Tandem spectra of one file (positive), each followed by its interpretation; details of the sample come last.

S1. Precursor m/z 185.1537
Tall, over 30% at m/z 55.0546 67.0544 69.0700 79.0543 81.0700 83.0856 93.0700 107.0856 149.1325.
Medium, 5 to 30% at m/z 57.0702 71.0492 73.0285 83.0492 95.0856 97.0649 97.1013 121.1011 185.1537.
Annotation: Formula only (level 4): ion C11H21O2+; adduct uncertain. Observed at 0.1 min.
Assigned peaks: 55.0546: C4H7+; 57.0702: C4H9+; 67.0544: C5H7+; 69.0700: C5H9+; 71.0492: C4H7O+; 73.0285: C3H5O2+; 79.0543: C6H7+; 81.0700: C6H9+; 83.0492: C5H7O+; 83.0856: C6H11+; 93.0700: C7H9+; 95.0856: C7H11+; 97.0649: C6H9O+; 97.1013: C7H13+; 107.0856: C8H11+; 121.1011: C9H13+; 149.1325: C11H17+; 185.1537: C11H21O2+ precursor

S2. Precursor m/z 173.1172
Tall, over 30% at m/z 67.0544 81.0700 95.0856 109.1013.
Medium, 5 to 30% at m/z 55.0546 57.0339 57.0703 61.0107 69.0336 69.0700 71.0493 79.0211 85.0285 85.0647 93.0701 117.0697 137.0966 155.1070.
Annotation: Ion formula C9H17O3+; adduct and structure open. Observed at 0.1 min.
Assigned peaks: 55.0546: C4H7+; 57.0339: C3H5O+; 57.0703: C4H9+; 67.0544: C5H7+; 69.0336: C4H5O+; 69.0700: C5H9+; 71.0493: C4H7O+; 81.0700: C6H9+; 85.0285: C4H5O2+; 85.0647: C5H9O+; 93.0701: C7H9+; 95.0856: C7H11+; 109.1013: C8H13+; 137.0966: C9H13O+; 155.1070: C9H15O2+

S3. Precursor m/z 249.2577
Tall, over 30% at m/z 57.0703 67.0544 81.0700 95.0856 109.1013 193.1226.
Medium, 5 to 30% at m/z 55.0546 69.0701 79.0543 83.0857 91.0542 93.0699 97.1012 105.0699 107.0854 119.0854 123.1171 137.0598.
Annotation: Ion formula C18H33+; adduct and structure open. Observed at 0.1 min.
Assigned peaks: 55.0546: C4H7+; 57.0703: C4H9+; 67.0544: C5H7+; 69.0701: C5H9+; 79.0543: C6H7+; 81.0700: C6H9+; 83.0857: C6H11+; 93.0699: C7H9+; 95.0856: C7H11+; 97.1012: C7H13+; 107.0854: C8H11+; 109.1013: C8H13+; 123.1171: C9H15+

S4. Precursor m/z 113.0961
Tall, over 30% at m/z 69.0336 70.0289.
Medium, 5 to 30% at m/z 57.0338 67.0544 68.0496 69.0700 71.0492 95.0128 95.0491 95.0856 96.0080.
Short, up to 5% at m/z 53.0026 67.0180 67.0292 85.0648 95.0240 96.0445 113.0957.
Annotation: Ion C7H13O+, likely [M+H]+ of C7H12O; structure open. Observed at 0.2 min.
Assigned peaks: 57.0338: C3H5O+; 67.0544: C5H7+; 69.0336: C4H5O+; 69.0700: C5H9+; 71.0492: C4H7O+; 95.0856: C7H11+; 113.0957: C7H13O+ precursor
Possible structures for C7H12O [M+H]+ (probability): 0.26 4-Heptenal, CCC=CCCC=O; 0.04 1,6-Heptadien-4-ol, C=CCC(O)CC=C; 0.70 none of these

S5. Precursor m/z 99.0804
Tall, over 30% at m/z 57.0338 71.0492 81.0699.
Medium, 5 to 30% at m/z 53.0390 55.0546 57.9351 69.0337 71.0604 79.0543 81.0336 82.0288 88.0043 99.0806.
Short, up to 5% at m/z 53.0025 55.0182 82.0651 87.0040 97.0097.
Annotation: Ion C6H11O+, likely [M+H]+ of C6H10O; structure open. Class: Organooxygen compounds. Observed at 0.2 min.
Assigned peaks: 53.0390: C4H5+; 55.0182: C3H3O+; 55.0546: C4H7+; 57.0338: C3H5O+; 69.0337: C4H5O+; 71.0492: C4H7O+; 81.0699: C6H9+; 99.0806: C6H11O+ precursor
Possible structures for C6H10O [M+H]+ (probability): 0.32 hexenal, CCCC=CC=O; 0.13 Cyclohexanone, O=C1CCCCC1; 0.04 4-hexen-3-one, CC=CC(=O)CC; 0.51 none of these

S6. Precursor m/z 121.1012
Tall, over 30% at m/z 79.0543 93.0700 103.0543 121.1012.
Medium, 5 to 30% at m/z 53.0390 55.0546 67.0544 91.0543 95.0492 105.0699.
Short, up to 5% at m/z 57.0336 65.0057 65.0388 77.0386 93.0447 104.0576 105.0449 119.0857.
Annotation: Ion formula C9H13+; adduct and structure open. Observed at 0.2 min.
Assigned peaks: 53.0390: C4H5+; 55.0546: C4H7+; 67.0544: C5H7+; 79.0543: C6H7+; 91.0543: C7H7+; 93.0700: C7H9+; 105.0699: C8H9+; 121.1012: C9H13+ precursor

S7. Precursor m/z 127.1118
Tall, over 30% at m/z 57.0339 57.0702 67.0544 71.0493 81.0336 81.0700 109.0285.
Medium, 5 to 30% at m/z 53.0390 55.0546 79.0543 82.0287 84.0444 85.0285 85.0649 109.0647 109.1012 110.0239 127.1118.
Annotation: Ion C8H15O+, likely [M+H]+ of C8H14O; structure open. Observed at 0.2 min.
Assigned peaks: 53.0390: C4H5+; 55.0546: C4H7+; 57.0339: C3H5O+; 57.0702: C4H9+; 67.0544: C5H7+; 71.0493: C4H7O+; 79.0543: C6H7+; 81.0700: C6H9+; 85.0649: C5H9O+; 109.1012: C8H13+; 127.1118: C8H15O+ precursor
Possible structures for C8H14O [M+H]+ (probability): 0.27 Oct-1-en-3-one, C=CC(=O)CCCCC; 0.05 3-ethenylhex-1-en-3-ol, C=CC(O)(C=C)CCC; 0.04 octa-1,5-dien-4-ol, C=CCC(O)C=CCC; 0.04 4-methylhepta-1,6-dien-4-ol, C=CCC(C)(O)CC=C; 0.60 none of these

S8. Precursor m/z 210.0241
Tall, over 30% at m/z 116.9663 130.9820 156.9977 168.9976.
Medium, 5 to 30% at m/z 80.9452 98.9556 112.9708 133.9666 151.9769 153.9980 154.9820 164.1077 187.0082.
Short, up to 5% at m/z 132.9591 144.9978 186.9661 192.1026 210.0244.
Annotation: Formula only (level 4): ion C6H7ClF2N3O+; adduct uncertain. Observed at 0.6 min.
Assigned peaks: 144.9978: C2H4ClF2N2O+; 153.9980: C3H3ClF2N3+; 154.9820: C3H2ClF2N2O+; 156.9977: C3H4ClF2N2O+; 168.9976: C4H4ClF2N2O+; 210.0244: C6H7ClF2N3O+ precursor

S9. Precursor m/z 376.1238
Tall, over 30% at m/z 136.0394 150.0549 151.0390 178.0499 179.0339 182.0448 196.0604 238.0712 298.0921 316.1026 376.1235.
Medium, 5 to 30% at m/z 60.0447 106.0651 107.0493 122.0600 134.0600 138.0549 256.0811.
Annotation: Ion formula C15H22NO10+; adduct and structure open. Observed at 2.3 min.
Assigned peaks: 60.0447: C2H6NO+; 106.0651: C7H8N+; 107.0493: C7H7O+; 122.0600: C7H8NO+; 134.0600: C8H8NO+; 136.0394: C7H6NO2+; 138.0549: C7H8NO2+; 150.0549: C8H8NO2+; 151.0390: C8H7O3+; 178.0499: C9H8NO3+; 179.0339: C9H7O4+; 182.0448: C8H8NO4+; 196.0604: C9H10NO4+; 238.0712: C11H12NO5+; 256.0811: C11H14NO6+; 298.0921: C13H16NO7+; 316.1026: C13H18NO8+; 376.1235: C15H22NO10+ precursor

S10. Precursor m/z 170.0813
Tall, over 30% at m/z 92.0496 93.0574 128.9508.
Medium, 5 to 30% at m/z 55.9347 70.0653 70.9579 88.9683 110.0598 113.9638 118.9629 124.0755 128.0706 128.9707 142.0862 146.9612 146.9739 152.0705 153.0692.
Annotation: Ion formula C8H12NO3+; adduct and structure open. Observed at 2.4 min.
Assigned peaks: 70.0653: C4H8N+; 92.0496: C6H6N+; 93.0574: C6H7N+•; 110.0598: C6H8NO+; 124.0755: C7H10NO+; 128.0706: C6H10NO2+; 142.0862: C7H12NO2+; 152.0705: C8H10NO2+

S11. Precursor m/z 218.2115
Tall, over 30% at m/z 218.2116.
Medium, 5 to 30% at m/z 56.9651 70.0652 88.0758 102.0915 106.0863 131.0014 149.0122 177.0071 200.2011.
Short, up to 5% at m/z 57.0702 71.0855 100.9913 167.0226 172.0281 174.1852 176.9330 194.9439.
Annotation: Ion formula C12H28NO2+; adduct and structure open. Observed at 2.5 min.
Assigned peaks: 57.0702: C4H9+; 71.0855: C5H11+; 174.1852: C10H24NO+; 200.2011: C12H26NO+; 218.2116: C12H28NO2+ precursor

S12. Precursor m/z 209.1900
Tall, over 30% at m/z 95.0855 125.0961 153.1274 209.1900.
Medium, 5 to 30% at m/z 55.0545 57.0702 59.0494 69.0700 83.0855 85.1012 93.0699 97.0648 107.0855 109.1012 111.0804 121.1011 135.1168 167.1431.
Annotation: Ion formula C14H25O+; adduct and structure open. Observed at 2.9 min.
Assigned peaks: 55.0545: C4H7+; 57.0702: C4H9+; 59.0494: C3H7O+; 69.0700: C5H9+; 83.0855: C6H11+; 85.1012: C6H13+; 93.0699: C7H9+; 95.0855: C7H11+; 97.0648: C6H9O+; 107.0855: C8H11+; 109.1012: C8H13+; 111.0804: C7H11O+; 121.1011: C9H13+; 125.0961: C8H13O+; 135.1168: C10H15+; 153.1274: C10H17O+; 167.1431: C11H19O+; 209.1900: C14H25O+ precursor
Possible structures for C14H26O2 [M+H-H2O]+ (probability): 0.30 2,4,7,9-Tetramethyl-5-decyne-4,7-diol, CC(C)CC(C)(O)C#CC(C)(O)CC(C)C; 0.70 none of these

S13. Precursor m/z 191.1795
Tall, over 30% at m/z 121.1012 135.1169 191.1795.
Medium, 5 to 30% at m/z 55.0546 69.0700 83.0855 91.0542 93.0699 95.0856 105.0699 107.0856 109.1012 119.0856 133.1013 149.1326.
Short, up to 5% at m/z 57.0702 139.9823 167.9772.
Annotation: Ion formula C14H23+; adduct and structure open. Observed at 2.9 min.
Assigned peaks: 55.0546: C4H7+; 57.0702: C4H9+; 69.0700: C5H9+; 83.0855: C6H11+; 91.0542: C7H7+; 93.0699: C7H9+; 95.0856: C7H11+; 105.0699: C8H9+; 107.0856: C8H11+; 109.1012: C8H13+; 119.0856: C9H11+; 121.1012: C9H13+; 133.1013: C10H13+; 135.1169: C10H15+; 149.1326: C11H17+; 191.1795: C14H23+ precursor

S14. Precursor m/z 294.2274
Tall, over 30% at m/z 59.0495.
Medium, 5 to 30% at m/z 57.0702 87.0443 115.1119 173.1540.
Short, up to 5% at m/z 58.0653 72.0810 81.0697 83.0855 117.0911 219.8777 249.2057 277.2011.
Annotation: Ion C14H32NO5+, likely [M+NH4]+ of C14H28O5; structure open. Observed at 2.9 min.
Assigned peaks: 57.0702: C4H9+; 59.0495: C3H7O+; 87.0443: C4H7O2+; 115.1119: C7H15O+; 173.1540: C10H21O2+

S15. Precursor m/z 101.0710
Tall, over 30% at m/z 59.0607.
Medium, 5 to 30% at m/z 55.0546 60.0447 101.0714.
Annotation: Ion C4H9N2O+, likely [M+H]+ of C4H8N2O; structure open. Class: Carboxylic acids and derivatives. Observed at 3.1 min.
Assigned peaks: 59.0607: C2H7N2+; 60.0447: C2H6NO+; 101.0714: C4H9N2O+ precursor

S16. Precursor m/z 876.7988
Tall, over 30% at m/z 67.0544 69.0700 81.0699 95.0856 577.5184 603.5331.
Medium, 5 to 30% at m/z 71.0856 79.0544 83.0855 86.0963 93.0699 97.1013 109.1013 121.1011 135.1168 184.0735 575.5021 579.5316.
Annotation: Ion formula C55H106NO6+; adduct and structure open. Class: Glycerolipids. Observed at 3.4 min.
Assigned peaks: 67.0544: C5H7+; 69.0700: C5H9+; 71.0856: C5H11+; 79.0544: C6H7+; 81.0699: C6H9+; 83.0855: C6H11+; 93.0699: C7H9+; 95.0856: C7H11+; 97.1013: C7H13+; 109.1013: C8H13+; 121.1011: C9H13+; 135.1168: C10H15+; 184.0735: C9H12O4+•; 575.5021: C37H67O4+; 577.5184: C37H69O4+; 603.5331: C39H71O4+

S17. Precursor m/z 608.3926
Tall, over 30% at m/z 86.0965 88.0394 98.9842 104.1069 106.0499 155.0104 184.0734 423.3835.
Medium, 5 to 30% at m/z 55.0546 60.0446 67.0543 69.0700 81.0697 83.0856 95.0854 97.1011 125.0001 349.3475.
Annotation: Lipid LPS 24:1 (C30H58NO9P, [M+H]+); chains and positions are not fixed. Observed at 3.5 min.
Assigned peaks: 55.0546: C4H7+; 60.0446: C2H6NO+; 67.0543: C5H7+; 69.0700: C5H9+; 81.0697: C6H9+; 83.0856: C6H11+; 86.0965: C5H12N+; 88.0394: C3H6NO2+; 95.0854: C7H11+; 97.1011: C7H13+; 98.9842: H4O4P+; 104.1069: C5H14NO+; 106.0499: C3H8NO3+; 125.0001: C2H6O4P+; 155.0104: C3H8O5P+; 184.0734: C5H15NO4P+; 349.3475: C24H45O+; 423.3835: C27H51O3+

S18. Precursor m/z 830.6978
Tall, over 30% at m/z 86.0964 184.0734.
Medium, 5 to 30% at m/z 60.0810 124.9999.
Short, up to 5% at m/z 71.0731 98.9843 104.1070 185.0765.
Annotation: [M+H]+ of PC O-40:1, C48H96NO7P (rule-based lipid annotation). Observed at 3.5 min.
Assigned peaks: 60.0810: C3H10N+; 86.0964: C5H12N+; 98.9843: H4O4P+; 124.9999: C2H6O4P+; 184.0734: C5H15NO4P+

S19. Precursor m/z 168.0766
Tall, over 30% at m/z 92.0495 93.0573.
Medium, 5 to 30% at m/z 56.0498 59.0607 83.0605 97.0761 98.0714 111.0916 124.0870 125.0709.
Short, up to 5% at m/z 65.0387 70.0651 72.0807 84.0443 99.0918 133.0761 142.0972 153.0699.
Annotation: Ion formula C7H10N3O2+; adduct and structure open. Observed at 4.2 min.
Assigned peaks: 56.0498: C3H6N+; 59.0607: C2H7N2+; 65.0387: C5H5+; 72.0807: C4H10N+; 83.0605: C4H7N2+; 84.0443: C4H6NO+; 92.0495: C6H6N+; 93.0573: C6H7N+•; 97.0761: C5H9N2+; 98.0714: C4H8N3+; 124.0870: C6H10N3+; 125.0709: C6H9N2O+

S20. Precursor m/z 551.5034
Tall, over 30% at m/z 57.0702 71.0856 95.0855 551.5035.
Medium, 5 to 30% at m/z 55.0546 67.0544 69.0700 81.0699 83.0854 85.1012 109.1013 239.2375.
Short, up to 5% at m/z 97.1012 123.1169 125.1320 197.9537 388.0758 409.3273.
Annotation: Ion formula C35H67O4+; adduct and structure open. Observed at 4.2 min.
Assigned peaks: 55.0546: C4H7+; 57.0702: C4H9+; 67.0544: C5H7+; 69.0700: C5H9+; 71.0856: C5H11+; 81.0699: C6H9+; 83.0854: C6H11+; 85.1012: C6H13+; 95.0855: C7H11+; 97.1012: C7H13+; 109.1013: C8H13+; 123.1169: C9H15+; 239.2375: C16H31O+; 551.5035: C35H67O4+ precursor

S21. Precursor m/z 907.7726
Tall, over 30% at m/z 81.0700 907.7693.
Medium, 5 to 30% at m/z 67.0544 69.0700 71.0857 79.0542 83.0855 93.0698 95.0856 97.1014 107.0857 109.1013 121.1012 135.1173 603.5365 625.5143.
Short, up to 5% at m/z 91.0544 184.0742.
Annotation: Best ion formula, uncertain: C57H104NaO6+. Observed at 4.2 min.
Assigned peaks: 67.0544: C5H7+; 69.0700: C5H9+; 71.0857: C5H11+; 79.0542: C6H7+; 81.0700: C6H9+; 83.0855: C6H11+; 91.0544: C7H7+; 93.0698: C7H9+; 95.0856: C7H11+; 97.1014: C7H13+; 107.0857: C8H11+; 109.1013: C8H13+; 121.1012: C9H13+; 135.1173: C10H15+; 603.5365: C39H71O4+; 907.7693: C57H104NaO6+ precursor

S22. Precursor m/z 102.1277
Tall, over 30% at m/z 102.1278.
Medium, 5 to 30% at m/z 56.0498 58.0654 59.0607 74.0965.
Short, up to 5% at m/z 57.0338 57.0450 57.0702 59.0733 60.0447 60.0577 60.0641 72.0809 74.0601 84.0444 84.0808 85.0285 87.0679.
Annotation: Ion formula C6H16N+; adduct and structure open. Class: Organonitrogen compounds. May be an in-source fragment. Observed at 4.4 min.
Assigned peaks: 57.0702: C4H9+; 58.0654: C3H8N+; 72.0809: C4H10N+; 74.0965: C4H12N+; 102.1278: C6H16N+ precursor

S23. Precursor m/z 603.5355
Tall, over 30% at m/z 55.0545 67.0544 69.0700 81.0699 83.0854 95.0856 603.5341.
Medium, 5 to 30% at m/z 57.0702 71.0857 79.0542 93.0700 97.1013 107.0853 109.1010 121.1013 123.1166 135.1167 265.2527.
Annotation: Ion formula C39H71O4+; adduct and structure open. Class: Glycerolipids. Observed at 4.5 min.
Assigned peaks: 55.0545: C4H7+; 57.0702: C4H9+; 67.0544: C5H7+; 69.0700: C5H9+; 71.0857: C5H11+; 79.0542: C6H7+; 81.0699: C6H9+; 83.0854: C6H11+; 93.0700: C7H9+; 95.0856: C7H11+; 97.1013: C7H13+; 107.0853: C8H11+; 109.1010: C8H13+; 121.1013: C9H13+; 123.1166: C9H15+; 135.1167: C10H15+; 265.2527: C18H33O+; 603.5341: C39H71O4+ precursor

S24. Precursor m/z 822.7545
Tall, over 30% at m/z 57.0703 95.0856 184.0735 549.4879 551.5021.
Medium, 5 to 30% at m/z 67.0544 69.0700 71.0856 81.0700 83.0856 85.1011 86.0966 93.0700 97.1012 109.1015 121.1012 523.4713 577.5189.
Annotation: Formula only (level 4): ion C51H100NO6+; adduct uncertain. Observed at 4.6 min.
Assigned peaks: 57.0703: C4H9+; 67.0544: C5H7+; 69.0700: C5H9+; 71.0856: C5H11+; 81.0700: C6H9+; 83.0856: C6H11+; 85.1011: C6H13+; 86.0966: C5H12N+; 93.0700: C7H9+; 95.0856: C7H11+; 97.1012: C7H13+; 109.1015: C8H13+; 121.1012: C9H13+; 184.0735: C9H12O4+•; 523.4713: C33H63O4+; 549.4879: C35H65O4+; 551.5021: C35H67O4+; 577.5189: C37H69O4+

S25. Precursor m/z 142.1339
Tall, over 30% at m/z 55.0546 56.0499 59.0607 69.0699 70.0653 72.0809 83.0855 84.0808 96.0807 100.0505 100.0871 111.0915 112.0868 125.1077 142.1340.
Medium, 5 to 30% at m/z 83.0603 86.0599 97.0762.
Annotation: Ion formula C7H16N3+; adduct and structure open. Observed at 4.9 min.
Assigned peaks: 55.0546: C4H7+; 56.0499: C3H6N+; 59.0607: C2H7N2+; 69.0699: C5H9+; 70.0653: C4H8N+; 72.0809: C4H10N+; 83.0603: C4H7N2+; 83.0855: C6H11+; 84.0808: C5H10N+; 96.0807: C6H10N+; 97.0762: C5H9N2+; 100.0871: C4H10N3+; 111.0915: C6H11N2+; 112.0868: C5H10N3+; 125.1077: C7H13N2+; 142.1340: C7H16N3+ precursor

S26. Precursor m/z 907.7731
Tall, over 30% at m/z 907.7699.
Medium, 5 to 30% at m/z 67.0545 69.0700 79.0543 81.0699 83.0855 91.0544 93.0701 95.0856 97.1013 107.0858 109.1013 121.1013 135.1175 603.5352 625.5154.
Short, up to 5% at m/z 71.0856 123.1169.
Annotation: Best ion formula, uncertain: C57H104NaO6+. Observed at 4.9 min.
Assigned peaks: 67.0545: C5H7+; 69.0700: C5H9+; 71.0856: C5H11+; 79.0543: C6H7+; 81.0699: C6H9+; 83.0855: C6H11+; 91.0544: C7H7+; 93.0701: C7H9+; 95.0856: C7H11+; 97.1013: C7H13+; 107.0858: C8H11+; 109.1013: C8H13+; 121.1013: C9H13+; 123.1169: C9H15+; 135.1175: C10H15+; 603.5352: C39H71O4+; 625.5154: C39H70NaO4+; 907.7699: C57H104NaO6+ precursor

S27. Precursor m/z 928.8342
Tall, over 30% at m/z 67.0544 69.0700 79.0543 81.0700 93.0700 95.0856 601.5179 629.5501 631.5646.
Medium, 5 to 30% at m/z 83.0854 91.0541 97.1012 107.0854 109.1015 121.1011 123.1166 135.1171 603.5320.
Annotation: Level 3: TG 56:4 | C59H106O6 | [M+NH4]+. Observed at 5.1 min.
Assigned peaks: 67.0544: C5H7+; 69.0700: C5H9+; 79.0543: C6H7+; 81.0700: C6H9+; 83.0854: C6H11+; 91.0541: C7H7+; 93.0700: C7H9+; 95.0856: C7H11+; 97.1012: C7H13+; 107.0854: C8H11+; 109.1015: C8H13+; 121.1011: C9H13+; 123.1166: C9H15+; 135.1171: C10H15+; 601.5179: C39H69O4+; 629.5501: C41H73O4+; 631.5646: C41H75O4+

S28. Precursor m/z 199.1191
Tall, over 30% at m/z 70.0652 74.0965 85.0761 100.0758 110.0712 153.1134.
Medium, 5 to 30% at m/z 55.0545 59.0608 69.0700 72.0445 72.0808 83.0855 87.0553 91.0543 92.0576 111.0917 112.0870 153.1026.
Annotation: Ion formula C8H15N4O2+; adduct and structure open. Observed at 5.2 min.
Assigned peaks: 55.0545: C4H7+; 59.0608: C2H7N2+; 69.0700: C5H9+; 70.0652: C4H8N+; 72.0445: C3H6NO+; 72.0808: C4H10N+; 74.0965: C4H12N+; 83.0855: C6H11+; 85.0761: C4H9N2+; 87.0553: C3H7N2O+; 100.0758: C5H10NO+; 110.0712: C5H8N3+; 111.0917: C6H11N2+; 112.0870: C5H10N3+; 153.1134: C7H13N4+

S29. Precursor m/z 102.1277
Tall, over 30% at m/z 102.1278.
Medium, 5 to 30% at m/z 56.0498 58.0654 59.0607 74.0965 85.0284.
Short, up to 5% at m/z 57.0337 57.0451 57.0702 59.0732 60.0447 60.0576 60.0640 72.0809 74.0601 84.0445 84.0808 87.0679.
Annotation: Ion formula C6H16N+; adduct and structure open. Class: Organonitrogen compounds. May be an in-source fragment. Observed at 5.4 min.
Assigned peaks: 57.0702: C4H9+; 58.0654: C3H8N+; 72.0809: C4H10N+; 74.0965: C4H12N+; 102.1278: C6H16N+ precursor

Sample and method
Instrument: Q Exactive
Run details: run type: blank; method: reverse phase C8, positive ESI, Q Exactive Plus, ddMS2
Title: Mice GIMap Large-Intestine Positive
Accession: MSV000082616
